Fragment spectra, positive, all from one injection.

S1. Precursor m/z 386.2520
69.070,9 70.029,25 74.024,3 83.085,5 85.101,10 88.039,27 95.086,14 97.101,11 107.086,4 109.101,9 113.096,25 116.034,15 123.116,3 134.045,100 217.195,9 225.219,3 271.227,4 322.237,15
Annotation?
Likely formula C20H35NO6 ([M+H]+, ion C20H36NO6+). (p = 0.96). It comes off at 6.1 min.
Ranked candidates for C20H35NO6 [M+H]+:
0.20 CCCCCCC(=O)CCCCCCCCC(=O)NC(CC(=O)O)C(=O)O (in silico)
0.80 other

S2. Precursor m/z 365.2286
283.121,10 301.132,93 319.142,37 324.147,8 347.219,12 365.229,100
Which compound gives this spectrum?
No confident match or formula. It comes off at 6.1 min.

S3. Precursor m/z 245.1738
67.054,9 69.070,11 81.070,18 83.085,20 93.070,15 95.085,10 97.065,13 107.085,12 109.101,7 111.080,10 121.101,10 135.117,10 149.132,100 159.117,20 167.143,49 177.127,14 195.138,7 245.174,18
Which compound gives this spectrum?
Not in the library, but it fragments like Dodecanedioic acid (O=C(O)CCCCCCCCCCC(=O)O) offset by +14.0157 = +CH2. Ion C13H25O4+, neutral C13H24O4. Likely change: one more CH2 (methylated form or homolog). It comes off at 6.1 min.

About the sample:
Sample origin: Gorilla gorilla
Mass spectrometer: Q Exactive
Method: LC-MS/MS, Q Exactive, DDA
Extract: 50% methanol
Material: feces
Dataset: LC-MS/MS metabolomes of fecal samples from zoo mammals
Keywords: Feces
